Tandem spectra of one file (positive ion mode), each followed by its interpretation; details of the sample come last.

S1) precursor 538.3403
msms = {536.311: 5, 522.282: 13, 521.182: 4, 518.385: 7, 517.395: 8, 504.354: 4, 504.257: 5, 503.338: 6, 500.389: 9, 499.370: 7, 488.405: 3, 487.363: 5, 486.359: 10, 485.295: 11, 483.262: 4, 468.341: 25, 467.285: 7, 401.114: 4, 389.283: 4, 385.076: 7, 373.268: (31, "C24H37O3+ loss of C5H11NO5"), 357.286: 3, 356.272: 24, 355.262: (100, "C24H35O2+ loss of C5H13NO6"), 355.099: 4, 353.248: 3, 338.256: 3, 337.252: 11, 335.187: 4, 332.170: 4, 312.085: 4, 265.094: 5, 254.198: 4, 109.091: 5, 105.064: 4, 91.048: 8}
The ion is C29H48NO8+. It comes off at 17.6 min.

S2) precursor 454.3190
msms = {454.314: (9, "C25H44NO6+ (precursor)"), 419.280: 1, 403.266: 2, 402.274: 11, 401.268: (44, "C25H37O4+ loss of 2 H2O + NH3"), 374.275: 4, 373.273: (15, "C24H37O3+ loss of CH7NO3"), 357.270: 5, 356.265: 25, 355.263: (100, "C24H35O2+ loss of CH9NO4"), 338.252: 1, 337.255: 3, 319.239: 2, 133.100: 3, 121.097: 2, 119.082: 4, 107.081: 3, 106.066: 1, 105.068: (5, "C8H9+"), 95.080: 2, 91.048: 2}
C25H44NO6+; most likely C25H40O6 as [M+NH4]+. No structure assigned. Likely class: Steroids and steroid derivatives. It comes off at 19.5 min.
Possible structures for C25H40O6 [M+NH4]+ (probability): CC(CCC(=O)O)C1CCC2C3C(O)CC4CC(OC=O)CCC4(C)C3CC(O)C12C (in silico): 8%; CC(CC(C(=O)O)C(=O)O)C1CCC2C3CCC4CC(O)CCC4(C)C3CC(O)C12C: 6%; none of these: 86%

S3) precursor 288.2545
msms = {288.254: (19, "C16H34NO3+ (precursor)"), 271.264: 2, 270.240: (19, "C16H32NO2+ loss of H2O"), 270.088: 4, 269.713: 1, 267.094: 1, 227.188: 6, 214.131: 1, 149.086: 2, 148.148: 3, 135.073: 3, 131.081: 2, 128.098: 1, 123.116: (5, "C9H15+ loss of C7H19NO3"), 122.071: 3, 119.080: 3, 116.138: 1, 111.018: 1, 109.096: 8, 107.085: 8, 106.084: (100, "C4H12NO2+ loss of C12H22O"), 105.068: (5, "C8H9+ loss of C8H25NO3"), 103.046: 2, 97.059: 3, 97.027: 3, 95.080: 4, 91.047: 3, 88.066: 3}
C16H34NO3+; most likely C16H33NO3 as [M+H]+. No structure assigned. It comes off at 19.7 min.
Possible structures for C16H33NO3 [M+H]+ (probability): Lauryl diethanolamide, CCCCCCCCCCCC(=O)N(CCO)CCO: 22%; N-(2-hydroxy-3-methoxypropyl)dodecanamide, CCCCCCCCCCCC(=O)NCC(O)COC: 5%; none of these: 73%

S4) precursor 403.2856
msms = {403.286: (20, "C25H39O4+ (precursor)"), 386.273: 12, 385.272: (34, "C25H37O3+ loss of H2O"), 372.255: 5, 371.259: (11, "C24H35O3+ loss of CH4O"), 368.262: 15, 367.262: (68, "C25H35O2+ loss of 2 H2O"), 354.251: 13, 353.247: (58, "C24H33O2+ loss of CH6O2"), 337.252: (4, "C24H33O+ loss of CH6O3"), 336.239: 29, 335.237: (100, "C24H31O+ loss of CH8O3"), 325.222: 4, 318.226: 12, 317.228: (33, "C24H29+ loss of CH10O4"), 311.201: 10, 307.243: 3, 299.197: (5, "C20H27O2+ loss of C5H12O2"), 293.201: 3, 286.191: 5, 285.183: (26, "C19H25O2+ loss of C6H14O2"), 279.168: 4, 275.180: 5, 267.178: 4, 259.166: (4, "C17H23O2+ loss of C8H16O2"), 253.153: 4, 143.087: 7, 131.080: 4, 123.077: 3, 121.063: 3, 119.084: (9, "C9H11+"), 115.075: (4, "C6H11O2+"), 109.105: 4, 107.087: (5, "C8H11+"), 105.067: 11, 95.080: 9}
The ion is C25H39O4+. It comes off at 18.6 min.
Possible structures (probability): COC(=O)CCC(C)C1CCC2C3C(=O)CC4CC(O)CCC4(C)C3CC(O)C12C as [M+H-H2O]+: 30%; COC(=O)CCC(C)C1CCC2C3C(=O)CC4CC(O)CCC4(C)C3C=CC12C as [M+H]+ (in silico): 3%; none of these: 67%

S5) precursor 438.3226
msms = {405.287: 3, 404.289: 14, 403.281: (58, "C25H39O4+ loss of H2O + NH3"), 387.269: 3, 386.277: 12, 385.273: (51, "C25H37O3+ loss of 2 H2O + NH3"), 383.255: 2, 372.261: 3, 371.258: (16, "C24H35O3+ loss of CH9NO2"), 369.255: 5, 368.264: 24, 367.262: (100, "C25H35O2+ loss of H9NO3"), 354.248: 7, 353.247: (29, "C24H33O2+ loss of CH11NO3"), 351.234: 2, 336.242: 13, 335.235: (70, "C24H31O+ loss of CH13NO4"), 325.217: 3, 318.228: 3, 317.227: 13, 311.203: 3, 299.192: 3, 286.192: 2, 285.186: 15, 259.162: 3, 253.157: 2, 145.103: 2, 143.082: 3, 133.102: 2, 131.085: 4, 119.082: 5, 115.075: 2, 107.081: 3, 105.067: 7, 95.080: 3, 93.063: 2}
C25H44NO5+; most likely C25H40O5 as [M+NH4]+. No structure assigned. Likely class: Steroids and steroid derivatives. It comes off at 18.7 min.
Possible structures for C25H40O5 [M+NH4]+ (probability): COC(=O)CCC(C)C1CCC2C3C(=O)CC4CC(O)CCC4(C)C3CC(O)C12C: 43%; none of these: 57%

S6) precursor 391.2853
msms = {375.275: 2, 374.275: 12, 373.273: (36, "C24H37O3+ loss of H2O"), 357.265: 4, 356.268: 28, 355.262: (100, "C24H35O2+ loss of 2 H2O"), 338.252: 10, 337.252: (35, "C24H33O+ loss of 3 H2O"), 328.269: 2, 327.265: (7, "C23H35O+ loss of CH2O2 + H2O"), 320.244: 2, 319.241: (6, "C24H31+ loss of H8O4"), 313.212: 2, 311.267: 3, 310.260: 28, 309.256: (96, "C23H33+ loss of CH6O4"), 297.222: 2, 292.118: 2, 158.048: 2, 147.120: 2, 145.100: (8, "C11H13+"), 143.087: 2, 140.034: 3, 135.114: 2, 133.101: 3, 131.087: 5, 129.066: 3, 121.097: 4, 119.083: 10, 117.068: 4, 109.099: 5, 107.084: 10, 106.072: 2, 105.067: 18, 95.081: 2, 91.050: 5}
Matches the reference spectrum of 12-Ketolithocholic acid. Formula C24H38O4, ion [M+H]+, structure CC(CCC(=O)O)C1CCC2C3CCC4CC(O)CCC4(C)C3CC(=O)C12C. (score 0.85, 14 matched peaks). It comes off at 18.6 min.

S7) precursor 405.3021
msms = {403.248: 2, 388.293: 2, 387.285: (10, "C25H39O3+ loss of H2O"), 385.298: 2, 371.283: 2, 370.284: 31, 369.277: (100, "C25H37O2+ loss of 2 H2O"), 369.002: 2, 367.288: 2, 355.251: 2, 353.337: 2, 353.249: 3, 338.260: 3, 337.252: (14, "C24H33O+ loss of CH8O3"), 327.219: 5, 321.255: 2, 319.244: (6, "C24H31+ loss of CH10O4"), 310.132: 2, 301.222: 2, 275.221: 2, 266.075: 2, 135.118: 2, 133.095: 3, 132.041: 2, 131.089: 4, 121.102: (5, "C9H13+"), 120.079: 2, 119.084: (14, "C9H11+"), 117.067: 3, 115.071: 3, 109.096: 2, 106.071: 3, 105.067: 8, 104.059: 2, 95.080: 2, 91.049: 3}
The ion is C25H41O4+. It comes off at 20.4 min.

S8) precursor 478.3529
msms = {478.355: (10, "C28H48NO5+ (precursor)"), 462.330: 2, 462.252: 2, 461.338: 6, 460.340: (22, "C28H46NO4+ loss of H2O"), 459.325: 4, 458.318: 2, 444.325: 6, 443.335: 23, 442.331: (100, "C28H44NO3+ loss of 2 H2O"), 441.987: 1, 435.214: 1, 340.263: 1, 339.268: 3, 337.250: 1, 323.103: 1, 322.271: 1, 321.259: 2, 319.237: 1, 119.088: 2, 117.068: 1, 111.075: 1, 109.092: 1, 107.082: 2, 105.071: 1, 104.068: 2}
C28H48NO5+; most likely C28H47NO5 as [M+H]+. No structure assigned. Likely class: Steroids and steroid derivatives. It comes off at 17.6 min.

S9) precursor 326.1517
msms = {326.152: (39, "C18H20N3O3+ (precursor)"), 282.160: 2, 281.146: 23, 280.144: (100, "C17H18N3O+ loss of CH2O2"), 263.139: 1, 185.068: 2, 167.060: (6, "C11H7N2+ loss of C7H13NO3"), 140.050: 4}
C18H20N3O3+; most likely C18H19N3O3 as [M+H]+. No structure assigned. It comes off at 19.9 min.
Possible structures for C18H19N3O3 [M+H]+ (probability): CC(C)CC(NC(=O)c1cc2c(cn1)[nH]c1ccccc12)C(=O)O: 9%; CCC(C)C(NC(=O)c1cc2c(cn1)[nH]c1ccccc12)C(=O)O: 5%; none of these: 86%

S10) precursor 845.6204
msms = {845.608: (5, "C50H85O10+ (precursor)"), 831.604: 2, 829.621: 4, 828.612: 10, 827.590: 3, 810.612: 2, 455.327: 2, 454.358: 2, 440.329: 2, 426.321: 2, 424.308: 8, 423.300: (7, "C32H39+"), 407.306: 4, 406.304: 18, 405.298: (23, "C25H41O4+"), 390.288: 2, 389.293: 14, 388.292: 79, 387.288: (100, "C25H39O3+"), 372.296: 1, 371.283: 15, 370.282: 76, 369.277: (90, "C25H37O2+"), 355.255: 2, 338.251: 7, 337.259: (10, "C17H37O6+"), 320.243: 5, 319.243: 4, 314.217: 2, 309.246: 1, 296.253: 1, 287.204: 2, 277.188: 1, 275.195: 3, 273.183: 1, 115.072: 2}
The ion is C50H85O10+. Likely class: Steroids and steroid derivatives. It comes off at 20.4 min.

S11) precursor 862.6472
msms = {849.628: 1, 848.621: 9, 847.619: 32, 846.616: 44, 845.607: 3, 830.599: 1, 829.609: 3, 828.604: 5, 445.292: 11, 443.340: 3, 442.341: 18, 441.340: 70, 441.125: 1, 440.337: (66, "C25H46NO5+"), 425.304: 2, 424.313: 8, 423.312: 7, 407.305: 4, 406.301: 13, 405.297: (13, "C25H41O4+"), 389.295: 12, 388.290: 53, 387.289: (47, "C25H39O3+"), 372.289: 3, 371.283: 25, 370.281: 100, 369.279: (96, "C25H37O2+"), 356.264: 1, 339.255: 1, 338.254: (10, "C16H36NO6+"), 337.249: (10, "C24H33O+"), 320.243: 4, 319.243: 4, 296.241: 1, 275.200: 2, 115.073: 1}
The ion is C50H88NO10+. This ion alone may not settle the call. It comes off at 20.3 min.

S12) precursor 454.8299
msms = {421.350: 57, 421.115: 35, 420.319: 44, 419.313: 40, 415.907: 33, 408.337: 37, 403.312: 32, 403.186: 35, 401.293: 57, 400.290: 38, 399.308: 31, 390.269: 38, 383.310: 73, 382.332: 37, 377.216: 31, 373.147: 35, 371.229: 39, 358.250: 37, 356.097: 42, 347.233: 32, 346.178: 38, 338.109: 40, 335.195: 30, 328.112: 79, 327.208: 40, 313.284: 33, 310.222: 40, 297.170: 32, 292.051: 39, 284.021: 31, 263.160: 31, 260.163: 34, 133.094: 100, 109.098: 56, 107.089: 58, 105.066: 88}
Unassigned. It comes off at 20.9 min.

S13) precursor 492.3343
msms = {474.306: 3, 432.304: 1, 417.297: 1, 416.309: 3, 415.305: (23, "C23H43O6+ loss of C5H3N"), 414.298: (100, "C26H40NO3+ loss of C2H6O3"), 397.307: 1, 369.262: 1, 351.238: 1, 341.262: 1, 340.269: 2, 339.266: (18, "C24H35O+ loss of C4H11NO5"), 332.225: 2, 321.259: (4, "C17H37O5+ loss of C11H9NO"), 320.221: 1, 297.248: 1, 292.180: 1, 280.182: 1, 278.175: 2, 253.134: 1, 119.087: 2, 109.097: 2, 107.083: 4, 105.066: 3, 95.081: 1, 93.065: 2}
C28H46NO6+; most likely C28H45NO6 as [M+H]+. No structure assigned. It comes off at 20.7 min.
Possible structures for C28H45NO6 [M+H]+ (probability): CC(=O)OC1CCC2(C)C(CCC3C2CC(O)C2(C)C(C(C)CCC(=O)NCC(=O)O)CCC32)C1 (in silico): 9%; CC(=O)OC1CCC2(C)C(C1)CC(O)C1C2CCC2(C)C(C(C)CCC(=O)NCC(=O)O)CCC12 (in silico): 3%; none of these: 88%

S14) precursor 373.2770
msms = {371.232: 3, 357.267: 2, 357.111: 2, 356.267: 27, 355.264: (100, "C24H35O2+ loss of H2O"), 353.245: 2, 338.255: 13, 337.255: 40, 328.293: 2, 320.234: 2, 319.247: 7, 309.246: 3, 303.242: 2, 299.197: 2, 298.167: 1, 297.225: 2, 287.109: 2, 285.224: 4, 281.189: 4, 280.203: 2, 271.202: 2, 267.201: 3, 261.183: 3, 147.105: 3, 145.098: 2, 143.089: 3, 133.100: 4, 119.081: 12, 109.103: 2, 107.087: 7, 105.069: (9, "C8H9+"), 101.057: 2, 100.036: 2, 99.039: 2, 92.048: 2, 91.051: 2}
The ion is C24H37O3+. It comes off at 20.6 min.

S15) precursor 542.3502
msms = {540.375: 1, 540.215: 1, 525.315: 3, 507.304: 2, 489.303: 2, 390.267: 20, 389.268: (62, "C24H37O4+ loss of C8H11NO2"), 388.250: 2, 387.272: 1, 373.257: 3, 372.259: 21, 371.257: (100, "C24H35O3+ loss of C8H13NO3"), 371.071: 1, 369.229: 3, 355.251: 5, 354.250: 12, 353.247: (64, "C24H33O2+ loss of C8H15NO4"), 336.249: 2, 335.229: 9, 327.194: 3, 326.236: 1, 325.248: (7, "C23H33O+"), 317.222: 1, 313.214: 2, 311.197: 2, 307.242: 2, 299.175: 1, 257.148: 3, 135.116: 1, 121.097: 2, 110.098: 2, 109.091: 2, 107.082: 3, 105.066: 4, 95.080: 2, 91.051: 2}
C32H48NO6+; most likely C32H44O6 as [M+NH4]+. No structure assigned. It comes off at 21.5 min.

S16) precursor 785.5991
msms = {750.541: 1, 493.313: 1, 377.301: 2, 376.291: 7, 375.288: (16, "C24H39O3+"), 359.286: 5, 358.281: 38, 358.086: 1, 357.279: (100, "C24H37O2+"), 357.034: 1, 339.267: (4, "C24H35O+"), 301.216: 1, 289.221: 1, 275.204: 1, 119.080: 1, 107.083: 2, 105.069: 1}
The ion is C48H81O8+. It comes off at 19.9 min.
Possible structures for C24H40O4 [2M+H]+ (probability): ChenoDeoxyCholic acid, CC(CCC(=O)O)C1CCC2C3C(O)CC4CC(O)CCC4(C)C3CCC12C: 30%; Hyodeoxycholic acid, CC(CCC(=O)O)C1CCC2C3CC(O)C4CC(O)CCC4(C)C3CCC12C: 6%; none of these: 64%

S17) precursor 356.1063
msms = {354.363: 3, 354.191: 2, 339.099: 3, 338.213: 2, 338.097: 13, 329.112: 14, 328.109: (34, "C20H14N3O2+ loss of CO"), 312.086: 5, 311.119: 11, 310.098: (100, "C20H12N3O+ loss of CH2O2"), 309.101: 3, 301.219: 2, 296.237: 2, 292.085: 8, 289.181: 4, 287.084: 4, 284.085: 6, 283.093: 9, 282.099: 34, 281.092: 31, 280.272: 3, 280.087: 3, 271.175: 2, 267.100: 3, 262.187: 3, 259.089: 3, 256.094: 2, 255.093: (14, "C18H11N2+ loss of C3H3NO3"), 254.089: 4, 153.125: 3, 140.046: 3, 129.063: 2, 120.036: 3, 119.084: 2, 110.999: 2, 107.080: 8}
C21H14N3O3+; most likely C21H13N3O3 as [M+H]+. No structure assigned. It comes off at 19.0 min.
Possible structures for C21H13N3O3 [M+H]+ (probability): O=C(O)c1cc2c([nH]c3ccccc32)c(=O)c(-c2c[nH]c3ccccc23)n1: 33%; Pityriacitrin B, O=C(O)c1cc2c([nH]c3ccccc32)c(C(=O)c2c[nH]c3ccccc23)n1: 4%; none of these: 63%

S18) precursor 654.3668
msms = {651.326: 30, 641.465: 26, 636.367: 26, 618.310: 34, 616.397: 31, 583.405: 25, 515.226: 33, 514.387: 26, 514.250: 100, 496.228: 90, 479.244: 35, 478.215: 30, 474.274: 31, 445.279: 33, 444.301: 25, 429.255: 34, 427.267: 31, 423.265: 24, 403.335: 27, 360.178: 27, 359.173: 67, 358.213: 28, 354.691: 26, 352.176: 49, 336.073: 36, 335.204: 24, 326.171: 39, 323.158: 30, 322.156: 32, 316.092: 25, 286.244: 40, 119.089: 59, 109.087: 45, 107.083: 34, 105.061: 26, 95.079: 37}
No confident match or formula. It comes off at 18.4 min.

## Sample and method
Source: Streptomyces
Acquired on: micrOTOF-Q II
This injection: extract: ethyl acetate; method: C18 reverse phase, ESI positive, micrOTOF-Q II; insecticidal activity class: A; medium: A1 liquid medium; material: bacterial culture extract
Study: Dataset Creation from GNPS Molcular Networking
Keywords: Marine, Bacteria
Repository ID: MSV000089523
